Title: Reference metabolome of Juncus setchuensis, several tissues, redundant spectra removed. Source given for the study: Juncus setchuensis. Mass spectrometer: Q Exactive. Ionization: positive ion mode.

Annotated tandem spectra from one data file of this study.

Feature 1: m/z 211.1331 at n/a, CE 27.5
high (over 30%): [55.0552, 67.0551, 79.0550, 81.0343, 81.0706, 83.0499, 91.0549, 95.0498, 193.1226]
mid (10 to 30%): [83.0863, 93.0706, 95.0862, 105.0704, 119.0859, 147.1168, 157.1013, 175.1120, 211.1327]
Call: Composition C12H19O3+; not identified further. Estimated probability 1.00.
Assigned peaks: m/z 55.0552 C4H7+ loss of C8H12O3; m/z 67.0551 C5H7+ loss of C7H12O3; m/z 79.0550 C6H7+ loss of C6H12O3; m/z 81.0343 C5H5O+ loss of C7H14O2; m/z 81.0706 C6H9+ loss of C6H10O3; m/z 83.0499 C5H7O+ loss of C7H12O2; m/z 83.0863 C6H11+ loss of C6H8O3; m/z 91.0549 C7H7+ loss of C5H12O3; m/z 93.0706 C7H9+ loss of C5H10O3; m/z 95.0498 C6H7O+ loss of C6H12O2; m/z 95.0862 C7H11+ loss of C5H8O3; m/z 105.0704 C8H9+ loss of C4H10O3; m/z 119.0859 C9H11+ loss of C3H8O3; m/z 147.1168 C11H15+ loss of CH2O2 + H2O; m/z 157.1013 C12H13+ loss of 3 H2O; m/z 175.1120 C12H15O+ loss of 2 H2O; m/z 193.1226 C12H17O2+ loss of H2O; m/z 211.1327 C12H19O3+ (precursor)
Structure candidates for C12H18O3 [M+H]+, most likely first: 2-furan-octanoic acid, O=C(O)CCCCCCCc1ccco1, p=0.47; not listed, p=0.53

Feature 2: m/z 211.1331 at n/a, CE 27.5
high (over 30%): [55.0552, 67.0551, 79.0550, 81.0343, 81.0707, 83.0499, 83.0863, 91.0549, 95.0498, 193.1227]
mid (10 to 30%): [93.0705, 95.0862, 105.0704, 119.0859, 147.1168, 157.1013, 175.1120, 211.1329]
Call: Composition C12H19O3+; not identified further. Estimated probability 1.00.
Assigned peaks: m/z 55.0552 C4H7+ loss of C8H12O3; m/z 67.0551 C5H7+ loss of C7H12O3; m/z 79.0550 C6H7+ loss of C6H12O3; m/z 81.0343 C5H5O+ loss of C7H14O2; m/z 81.0707 C6H9+ loss of C6H10O3; m/z 83.0499 C5H7O+ loss of C7H12O2; m/z 83.0863 C6H11+ loss of C6H8O3; m/z 91.0549 C7H7+ loss of C5H12O3; m/z 93.0705 C7H9+ loss of C5H10O3; m/z 95.0498 C6H7O+ loss of C6H12O2; m/z 95.0862 C7H11+ loss of C5H8O3; m/z 105.0704 C8H9+ loss of C4H10O3; m/z 119.0859 C9H11+ loss of C3H8O3; m/z 147.1168 C11H15+ loss of CH2O2 + H2O; m/z 157.1013 C12H13+ loss of 3 H2O; m/z 175.1120 C12H15O+ loss of 2 H2O; m/z 193.1227 C12H17O2+ loss of H2O; m/z 211.1329 C12H19O3+ (precursor)
Structure candidates for C12H18O3 [M+H]+, most likely first: 2-furan-octanoic acid, O=C(O)CCCCCCCc1ccco1, p=0.47; not listed, p=0.53

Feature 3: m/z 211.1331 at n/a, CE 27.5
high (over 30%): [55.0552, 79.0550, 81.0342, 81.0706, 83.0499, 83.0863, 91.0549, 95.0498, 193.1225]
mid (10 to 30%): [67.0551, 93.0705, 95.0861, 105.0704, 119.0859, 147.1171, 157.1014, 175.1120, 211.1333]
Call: Composition C12H19O3+; not identified further. Estimated probability 1.00.
Assigned peaks: m/z 55.0552 C4H7+ loss of C8H12O3; m/z 67.0551 C5H7+ loss of C7H12O3; m/z 79.0550 C6H7+ loss of C6H12O3; m/z 81.0342 C5H5O+ loss of C7H14O2; m/z 81.0706 C6H9+ loss of C6H10O3; m/z 83.0499 C5H7O+ loss of C7H12O2; m/z 83.0863 C6H11+ loss of C6H8O3; m/z 91.0549 C7H7+ loss of C5H12O3; m/z 93.0705 C7H9+ loss of C5H10O3; m/z 95.0498 C6H7O+ loss of C6H12O2; m/z 95.0861 C7H11+ loss of C5H8O3; m/z 105.0704 C8H9+ loss of C4H10O3; m/z 119.0859 C9H11+ loss of C3H8O3; m/z 147.1171 C11H15+ loss of CH2O2 + H2O; m/z 157.1014 C12H13+ loss of 3 H2O; m/z 175.1120 C12H15O+ loss of 2 H2O; m/z 193.1225 C12H17O2+ loss of H2O; m/z 211.1333 C12H19O3+ (precursor)
Structure candidates for C12H18O3 [M+H]+, most likely first: 2-furan-octanoic acid, O=C(O)CCCCCCCc1ccco1, p=0.47; not listed, p=0.53

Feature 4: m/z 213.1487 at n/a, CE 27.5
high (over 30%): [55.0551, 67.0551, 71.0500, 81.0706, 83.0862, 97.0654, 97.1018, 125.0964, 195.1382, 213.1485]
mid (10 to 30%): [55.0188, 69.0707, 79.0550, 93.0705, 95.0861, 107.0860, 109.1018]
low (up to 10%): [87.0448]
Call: Composition C12H21O3+; not identified further. Estimated probability 1.00.
Assigned peaks: m/z 55.0188 C3H3O+ loss of C9H18O2; m/z 55.0551 C4H7+ loss of C8H14O3; m/z 67.0551 C5H7+ loss of C7H14O3; m/z 69.0707 C5H9+ loss of C7H12O3; m/z 71.0500 C4H7O+ loss of C8H14O2; m/z 79.0550 C6H7+ loss of C6H14O3; m/z 81.0706 C6H9+ loss of C6H12O3; m/z 83.0862 C6H11+ loss of C6H10O3; m/z 87.0448 C4H7O2+ loss of C8H14O; m/z 93.0705 C7H9+ loss of C5H12O3; m/z 95.0861 C7H11+ loss of C5H10O3; m/z 97.0654 C6H9O+ loss of C6H12O2; m/z 97.1018 C7H13+ loss of C5H8O3; m/z 107.0860 C8H11+ loss of C4H10O3; m/z 109.1018 C8H13+ loss of C4H8O3; m/z 125.0964 C8H13O+ loss of C4H8O2; m/z 195.1382 C12H19O2+ loss of H2O; m/z 213.1485 C12H21O3+ (precursor)

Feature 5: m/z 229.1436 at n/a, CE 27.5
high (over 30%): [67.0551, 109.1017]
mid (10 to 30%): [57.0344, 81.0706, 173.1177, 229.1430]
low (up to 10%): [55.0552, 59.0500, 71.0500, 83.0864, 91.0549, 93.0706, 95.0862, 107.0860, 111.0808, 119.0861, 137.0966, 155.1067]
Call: Likely formula C12H20O4 ([M+H]+, ion C12H21O4+). Estimated probability 0.95.
Assigned peaks: m/z 55.0552 C4H7+ loss of C8H14O4; m/z 57.0344 C3H5O+ loss of C9H16O3; m/z 59.0500 C3H7O+ loss of C9H14O3; m/z 67.0551 C5H7+ loss of C7H14O4; m/z 71.0500 C4H7O+ loss of C8H14O3; m/z 81.0706 C6H9+ loss of C6H12O4; m/z 83.0864 C6H11+ loss of C6H10O4; m/z 91.0549 C7H7+ loss of C5H14O4; m/z 93.0706 C7H9+ loss of C5H12O4; m/z 95.0862 C7H11+ loss of C5H10O4; m/z 109.1017 C8H13+ loss of C4H8O4; m/z 119.0861 C9H11+ loss of C3H10O4; m/z 137.0966 C9H13O+ loss of C3H8O3; m/z 155.1067 C9H15O2+ loss of C3H6O2; m/z 173.1177 C9H17O3+ loss of C3H4O; m/z 229.1430 C12H21O4+ (precursor)

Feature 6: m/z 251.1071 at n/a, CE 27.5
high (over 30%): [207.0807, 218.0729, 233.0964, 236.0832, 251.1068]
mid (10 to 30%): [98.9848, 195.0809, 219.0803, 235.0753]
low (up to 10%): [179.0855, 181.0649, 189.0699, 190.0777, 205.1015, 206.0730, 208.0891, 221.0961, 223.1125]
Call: Composition C17H15O2+; not identified further. Estimated probability 0.99.
Assigned peaks: m/z 179.0855 C14H11+ loss of C3H4O2; m/z 181.0649 C13H9O+ loss of C4H6O; m/z 189.0699 C15H9+ loss of C2H6O2; m/z 195.0809 C14H11O+ loss of C3H4O; m/z 205.1015 C16H13+ loss of CH2O2; m/z 206.0730 C15H10O+•; m/z 207.0807 C15H11O+ loss of C2H4O; m/z 208.0891 C15H12O+•; m/z 218.0729 C16H10O+•; m/z 219.0803 C16H11O+ loss of CH4O; m/z 221.0961 C16H13O+ loss of CH2O; m/z 223.1125 C16H15O+ loss of CO; m/z 233.0964 C17H13O+ loss of H2O; m/z 235.0753 C16H11O2+ loss of CH4; m/z 236.0832 C16H12O2+•; m/z 251.1068 C17H15O2+ (precursor)

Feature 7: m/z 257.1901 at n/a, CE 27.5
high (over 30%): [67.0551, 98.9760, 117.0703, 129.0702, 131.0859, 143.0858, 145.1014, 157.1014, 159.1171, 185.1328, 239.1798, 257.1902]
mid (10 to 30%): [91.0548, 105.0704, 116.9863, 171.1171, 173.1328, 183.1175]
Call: Composition C18H25O+; not identified further. Estimated probability 1.00.
Assigned peaks: m/z 67.0551 C5H7+ loss of C13H18O; m/z 91.0548 C7H7+ loss of C11H18O; m/z 105.0704 C8H9+ loss of C10H16O; m/z 117.0703 C9H9+ loss of C9H16O; m/z 129.0702 C10H9+ loss of C8H16O; m/z 131.0859 C10H11+ loss of C8H14O; m/z 143.0858 C11H11+ loss of C7H14O; m/z 145.1014 C11H13+ loss of C7H12O; m/z 157.1014 C12H13+ loss of C6H12O; m/z 159.1171 C12H15+ loss of C6H10O; m/z 171.1171 C13H15+ loss of C5H10O; m/z 173.1328 C13H17+ loss of C5H8O; m/z 183.1175 C14H15+ loss of C4H10O; m/z 185.1328 C14H17+ loss of C4H8O; m/z 239.1798 C18H23+ loss of H2O; m/z 257.1902 C18H25O+ (precursor)

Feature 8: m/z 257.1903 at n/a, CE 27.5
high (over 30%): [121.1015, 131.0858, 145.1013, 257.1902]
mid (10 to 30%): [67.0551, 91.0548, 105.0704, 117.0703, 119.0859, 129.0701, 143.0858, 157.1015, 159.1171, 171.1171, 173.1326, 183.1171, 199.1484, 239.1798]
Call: Composition C18H25O+; not identified further. Estimated probability 1.00.
Assigned peaks: m/z 67.0551 C5H7+ loss of C13H18O; m/z 91.0548 C7H7+ loss of C11H18O; m/z 105.0704 C8H9+ loss of C10H16O; m/z 117.0703 C9H9+ loss of C9H16O; m/z 119.0859 C9H11+ loss of C9H14O; m/z 121.1015 C9H13+ loss of C9H12O; m/z 129.0701 C10H9+ loss of C8H16O; m/z 131.0858 C10H11+ loss of C8H14O; m/z 143.0858 C11H11+ loss of C7H14O; m/z 145.1013 C11H13+ loss of C7H12O; m/z 157.1015 C12H13+ loss of C6H12O; m/z 159.1171 C12H15+ loss of C6H10O; m/z 171.1171 C13H15+ loss of C5H10O; m/z 173.1326 C13H17+ loss of C5H8O; m/z 183.1171 C14H15+ loss of C4H10O; m/z 199.1484 C15H19+ loss of C3H6O; m/z 239.1798 C18H23+ loss of H2O; m/z 257.1902 C18H25O+ (precursor)

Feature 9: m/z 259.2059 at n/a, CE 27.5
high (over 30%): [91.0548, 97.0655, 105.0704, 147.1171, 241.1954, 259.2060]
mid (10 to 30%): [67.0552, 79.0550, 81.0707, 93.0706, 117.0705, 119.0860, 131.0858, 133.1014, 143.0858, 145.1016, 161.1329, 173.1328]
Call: Composition C18H27O+; not identified further. Estimated probability 1.00.
Assigned peaks: m/z 67.0552 C5H7+ loss of C13H20O; m/z 79.0550 C6H7+ loss of C12H20O; m/z 81.0707 C6H9+ loss of C12H18O; m/z 91.0548 C7H7+ loss of C11H20O; m/z 93.0706 C7H9+ loss of C11H18O; m/z 97.0655 C6H9O+ loss of C12H18; m/z 105.0704 C8H9+ loss of C10H18O; m/z 117.0705 C9H9+ loss of C9H18O; m/z 119.0860 C9H11+ loss of C9H16O; m/z 131.0858 C10H11+ loss of C8H16O; m/z 133.1014 C10H13+ loss of C8H14O; m/z 143.0858 C11H11+ loss of C7H16O; m/z 145.1016 C11H13+ loss of C7H14O; m/z 147.1171 C11H15+ loss of C7H12O; m/z 161.1329 C12H17+ loss of C6H10O; m/z 173.1328 C13H17+ loss of C5H10O; m/z 241.1954 C18H25+ loss of H2O; m/z 259.2060 C18H27O+ (precursor)

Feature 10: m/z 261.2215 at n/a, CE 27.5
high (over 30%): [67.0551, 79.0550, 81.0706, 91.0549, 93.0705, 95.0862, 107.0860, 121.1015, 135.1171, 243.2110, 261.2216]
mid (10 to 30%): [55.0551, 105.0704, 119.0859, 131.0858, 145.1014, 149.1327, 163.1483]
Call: Composition C18H29O+; not identified further. Estimated probability 1.00.
Assigned peaks: m/z 55.0551 C4H7+; m/z 67.0551 C5H7+ loss of C13H22O; m/z 79.0550 C6H7+ loss of C12H22O; m/z 81.0706 C6H9+ loss of C12H20O; m/z 91.0549 C7H7+ loss of C11H22O; m/z 93.0705 C7H9+ loss of C11H20O; m/z 95.0862 C7H11+ loss of C11H18O; m/z 105.0704 C8H9+ loss of C10H20O; m/z 107.0860 C8H11+ loss of C10H18O; m/z 119.0859 C9H11+ loss of C9H18O; m/z 121.1015 C9H13+ loss of C9H16O; m/z 131.0858 C10H11+ loss of C8H18O; m/z 135.1171 C10H15+ loss of C8H14O; m/z 145.1014 C11H13+ loss of C7H16O; m/z 149.1327 C11H17+ loss of C7H12O; m/z 163.1483 C12H19+ loss of C6H10O; m/z 243.2110 C18H27+ loss of H2O; m/z 261.2216 C18H29O+ (precursor)

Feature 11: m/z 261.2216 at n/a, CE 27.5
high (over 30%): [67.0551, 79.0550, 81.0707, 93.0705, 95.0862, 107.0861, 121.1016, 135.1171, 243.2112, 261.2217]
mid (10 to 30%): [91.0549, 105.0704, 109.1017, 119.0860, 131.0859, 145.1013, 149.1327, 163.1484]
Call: Composition C18H29O+; not identified further. Estimated probability 1.00.
Assigned peaks: m/z 67.0551 C5H7+ loss of C13H22O; m/z 79.0550 C6H7+ loss of C12H22O; m/z 81.0707 C6H9+ loss of C12H20O; m/z 91.0549 C7H7+ loss of C11H22O; m/z 93.0705 C7H9+ loss of C11H20O; m/z 95.0862 C7H11+ loss of C11H18O; m/z 105.0704 C8H9+ loss of C10H20O; m/z 107.0861 C8H11+ loss of C10H18O; m/z 109.1017 C8H13+ loss of C10H16O; m/z 119.0860 C9H11+ loss of C9H18O; m/z 121.1016 C9H13+ loss of C9H16O; m/z 131.0859 C10H11+ loss of C8H18O; m/z 135.1171 C10H15+ loss of C8H14O; m/z 145.1013 C11H13+ loss of C7H16O; m/z 149.1327 C11H17+ loss of C7H12O; m/z 163.1484 C12H19+ loss of C6H10O; m/z 243.2112 C18H27+ loss of H2O; m/z 261.2217 C18H29O+ (precursor)

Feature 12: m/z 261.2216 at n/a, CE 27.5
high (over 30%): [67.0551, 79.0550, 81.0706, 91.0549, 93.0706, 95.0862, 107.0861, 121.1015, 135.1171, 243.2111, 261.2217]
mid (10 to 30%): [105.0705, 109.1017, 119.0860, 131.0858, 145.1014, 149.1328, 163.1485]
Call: Composition C18H29O+; not identified further. Estimated probability 1.00.
Assigned peaks: m/z 67.0551 C5H7+ loss of C13H22O; m/z 79.0550 C6H7+ loss of C12H22O; m/z 81.0706 C6H9+ loss of C12H20O; m/z 91.0549 C7H7+ loss of C11H22O; m/z 93.0706 C7H9+ loss of C11H20O; m/z 95.0862 C7H11+ loss of C11H18O; m/z 105.0705 C8H9+ loss of C10H20O; m/z 107.0861 C8H11+ loss of C10H18O; m/z 109.1017 C8H13+ loss of C10H16O; m/z 119.0860 C9H11+ loss of C9H18O; m/z 121.1015 C9H13+ loss of C9H16O; m/z 131.0858 C10H11+ loss of C8H18O; m/z 135.1171 C10H15+ loss of C8H14O; m/z 145.1014 C11H13+ loss of C7H16O; m/z 149.1328 C11H17+ loss of C7H12O; m/z 163.1485 C12H19+ loss of C6H10O; m/z 243.2111 C18H27+ loss of H2O; m/z 261.2217 C18H29O+ (precursor)

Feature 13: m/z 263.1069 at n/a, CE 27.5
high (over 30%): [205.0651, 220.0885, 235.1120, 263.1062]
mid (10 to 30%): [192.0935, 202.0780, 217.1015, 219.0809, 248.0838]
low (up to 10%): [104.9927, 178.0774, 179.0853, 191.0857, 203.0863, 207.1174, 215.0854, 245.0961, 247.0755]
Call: Composition C18H15O2+; not identified further. Estimated probability 1.00.
Assigned peaks: m/z 191.0857 C15H11+ loss of C3H4O2; m/z 192.0935 C15H12+•; m/z 202.0780 C16H10+•; m/z 203.0863 C16H11+ loss of C2H4O2; m/z 205.0651 C15H9O+ loss of C3H6O; m/z 207.1174 C16H15+ loss of C2O2; m/z 217.1015 C17H13+ loss of CH2O2; m/z 219.0809 C16H11O+ loss of C2H4O; m/z 220.0885 C16H12O+•; m/z 235.1120 C17H15O+ loss of CO; m/z 245.0961 C18H13O+ loss of H2O; m/z 248.0838 C17H12O2+•; m/z 263.1062 C18H15O2+ (precursor)

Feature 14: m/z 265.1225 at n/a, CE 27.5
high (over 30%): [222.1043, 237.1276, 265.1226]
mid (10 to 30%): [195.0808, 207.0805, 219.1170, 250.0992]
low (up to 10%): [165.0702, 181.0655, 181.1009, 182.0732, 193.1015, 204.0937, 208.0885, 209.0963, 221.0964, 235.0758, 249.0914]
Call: Composition C18H17O2+; not identified further. Estimated probability 1.00.
Assigned peaks: m/z 165.0702 C13H9+ loss of C5H8O2; m/z 181.0655 C13H9O+ loss of C5H8O; m/z 181.1009 C14H13+ loss of C4H4O2; m/z 193.1015 C15H13+ loss of C3H4O2; m/z 195.0808 C14H11O+ loss of C4H6O; m/z 207.0805 C15H11O+ loss of C3H6O; m/z 219.1170 C17H15+ loss of CH2O2; m/z 221.0964 C16H13O+ loss of C2H4O; m/z 222.1043 C16H14O+•; m/z 235.0758 C16H11O2+ loss of C2H6; m/z 237.1276 C17H17O+ loss of CO; m/z 249.0914 C17H13O2+ loss of CH4; m/z 250.0992 C17H14O2+•; m/z 265.1226 C18H17O2+ (precursor)

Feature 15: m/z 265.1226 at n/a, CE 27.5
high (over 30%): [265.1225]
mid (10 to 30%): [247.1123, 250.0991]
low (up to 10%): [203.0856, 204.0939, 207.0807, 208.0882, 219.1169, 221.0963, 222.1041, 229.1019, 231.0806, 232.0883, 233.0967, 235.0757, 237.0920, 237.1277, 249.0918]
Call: Composition C18H17O2+; not identified further. Estimated probability 1.00.
Assigned peaks: m/z 203.0856 C16H11+ loss of C2H6O2; m/z 204.0939 C16H12+•; m/z 207.0807 C15H11O+ loss of C3H6O; m/z 219.1169 C17H15+ loss of CH2O2; m/z 221.0963 C16H13O+ loss of C2H4O; m/z 222.1041 C16H14O+•; m/z 229.1019 C18H13+ loss of 2 H2O; m/z 231.0806 C17H11O+ loss of CH6O; m/z 232.0883 C17H12O+•; m/z 233.0967 C17H13O+ loss of CH4O; m/z 235.0757 C16H11O2+ loss of C2H6; m/z 237.0920 C16H13O2+ loss of C2H4; m/z 237.1277 C17H17O+ loss of CO; m/z 247.1123 C18H15O+ loss of H2O; m/z 249.0918 C17H13O2+ loss of CH4; m/z 250.0991 C17H14O2+•; m/z 265.1225 C18H17O2+ (precursor)

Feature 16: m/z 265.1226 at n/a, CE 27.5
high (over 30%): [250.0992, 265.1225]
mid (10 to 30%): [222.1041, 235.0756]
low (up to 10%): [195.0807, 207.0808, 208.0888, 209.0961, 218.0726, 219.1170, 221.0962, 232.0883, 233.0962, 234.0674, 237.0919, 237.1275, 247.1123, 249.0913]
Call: Composition C18H17O2+; not identified further. Estimated probability 1.00.
Assigned peaks: m/z 195.0807 C14H11O+ loss of C4H6O; m/z 207.0808 C15H11O+ loss of C3H6O; m/z 209.0961 C15H13O+ loss of C3H4O; m/z 219.1170 C17H15+ loss of CH2O2; m/z 221.0962 C16H13O+ loss of C2H4O; m/z 222.1041 C16H14O+•; m/z 232.0883 C17H12O+•; m/z 233.0962 C17H13O+ loss of CH4O; m/z 235.0756 C16H11O2+ loss of C2H6; m/z 237.0919 C16H13O2+ loss of C2H4; m/z 237.1275 C17H17O+ loss of CO; m/z 247.1123 C18H15O+ loss of H2O; m/z 249.0913 C17H13O2+ loss of CH4; m/z 250.0992 C17H14O2+•; m/z 265.1225 C18H17O2+ (precursor)

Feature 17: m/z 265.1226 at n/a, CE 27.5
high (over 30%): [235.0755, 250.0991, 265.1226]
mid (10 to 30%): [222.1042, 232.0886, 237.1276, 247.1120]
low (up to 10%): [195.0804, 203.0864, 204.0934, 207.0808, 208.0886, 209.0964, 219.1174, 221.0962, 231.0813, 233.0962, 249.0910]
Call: Composition C18H17O2+; not identified further. Estimated probability 1.00.
Assigned peaks: m/z 203.0864 C16H11+ loss of C2H6O2; m/z 207.0808 C15H11O+ loss of C3H6O; m/z 219.1174 C17H15+ loss of CH2O2; m/z 221.0962 C16H13O+ loss of C2H4O; m/z 222.1042 C16H14O+•; m/z 231.0813 C17H11O+ loss of CH6O; m/z 232.0886 C17H12O+•; m/z 233.0962 C17H13O+ loss of CH4O; m/z 235.0755 C16H11O2+ loss of C2H6; m/z 237.1276 C17H17O+ loss of CO; m/z 247.1120 C18H15O+ loss of H2O; m/z 249.0910 C17H13O2+ loss of CH4; m/z 250.0991 C17H14O2+•; m/z 265.1226 C18H17O2+ (precursor)

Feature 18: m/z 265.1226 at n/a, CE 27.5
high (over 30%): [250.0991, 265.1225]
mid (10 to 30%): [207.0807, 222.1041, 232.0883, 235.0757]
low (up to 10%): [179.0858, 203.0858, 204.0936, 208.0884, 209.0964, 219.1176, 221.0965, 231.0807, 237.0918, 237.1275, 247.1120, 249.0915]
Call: Composition C18H17O2+; not identified further. Estimated probability 1.00.
Assigned peaks: m/z 179.0858 C14H11+ loss of C4H6O2; m/z 203.0858 C16H11+ loss of C2H6O2; m/z 204.0936 C16H12+•; m/z 207.0807 C15H11O+ loss of C3H6O; m/z 208.0884 C15H12O+•; m/z 209.0964 C15H13O+ loss of C3H4O; m/z 219.1176 C17H15+ loss of CH2O2; m/z 221.0965 C16H13O+ loss of C2H4O; m/z 222.1041 C16H14O+•; m/z 231.0807 C17H11O+ loss of CH6O; m/z 232.0883 C17H12O+•; m/z 235.0757 C16H11O2+ loss of C2H6; m/z 237.0918 C16H13O2+ loss of C2H4; m/z 237.1275 C17H17O+ loss of CO; m/z 247.1120 C18H15O+ loss of H2O; m/z 249.0915 C17H13O2+ loss of CH4; m/z 250.0991 C17H14O2+•; m/z 265.1225 C18H17O2+ (precursor)

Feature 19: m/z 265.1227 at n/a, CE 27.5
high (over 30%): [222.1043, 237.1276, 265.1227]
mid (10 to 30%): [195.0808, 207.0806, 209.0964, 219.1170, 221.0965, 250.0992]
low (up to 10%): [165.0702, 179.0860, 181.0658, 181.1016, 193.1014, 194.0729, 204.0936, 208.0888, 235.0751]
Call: Composition C18H17O2+; not identified further. Estimated probability 1.00.
Assigned peaks: m/z 165.0702 C13H9+ loss of C5H8O2; m/z 179.0860 C14H11+ loss of C4H6O2; m/z 181.0658 C13H9O+ loss of C5H8O; m/z 181.1016 C14H13+ loss of C4H4O2; m/z 193.1014 C15H13+ loss of C3H4O2; m/z 195.0808 C14H11O+ loss of C4H6O; m/z 207.0806 C15H11O+ loss of C3H6O; m/z 209.0964 C15H13O+ loss of C3H4O; m/z 219.1170 C17H15+ loss of CH2O2; m/z 221.0965 C16H13O+ loss of C2H4O; m/z 222.1043 C16H14O+•; m/z 235.0751 C16H11O2+ loss of C2H6; m/z 237.1276 C17H17O+ loss of CO; m/z 250.0992 C17H14O2+•; m/z 265.1227 C18H17O2+ (precursor)

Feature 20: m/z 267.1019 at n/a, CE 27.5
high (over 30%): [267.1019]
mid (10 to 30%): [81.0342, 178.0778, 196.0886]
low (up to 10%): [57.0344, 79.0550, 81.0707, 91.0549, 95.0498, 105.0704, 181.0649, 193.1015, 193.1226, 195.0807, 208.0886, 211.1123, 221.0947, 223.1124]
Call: Composition C17H15O3+; not identified further. Estimated probability 1.00.
Assigned peaks: m/z 57.0344 C3H5O+; m/z 79.0550 C6H7+ loss of C11H8O3; m/z 81.0342 C5H5O+ loss of C12H10O2; m/z 81.0707 C6H9+ loss of C11H6O3; m/z 91.0549 C7H7+ loss of C10H8O3; m/z 95.0498 C6H7O+ loss of C11H8O2; m/z 105.0704 C8H9+ loss of C9H6O3; m/z 178.0778 C14H10+•; m/z 181.0649 C13H9O+ loss of C4H6O2; m/z 193.1015 C15H13+ loss of C2H2O3; m/z 195.0807 C14H11O+ loss of C3H4O2; m/z 196.0886 C14H12O+•; m/z 208.0886 C15H12O+•; m/z 211.1123 C15H15O+ loss of C2O2; m/z 223.1124 C16H15O+ loss of CO2; m/z 267.1019 C17H15O3+ (precursor)
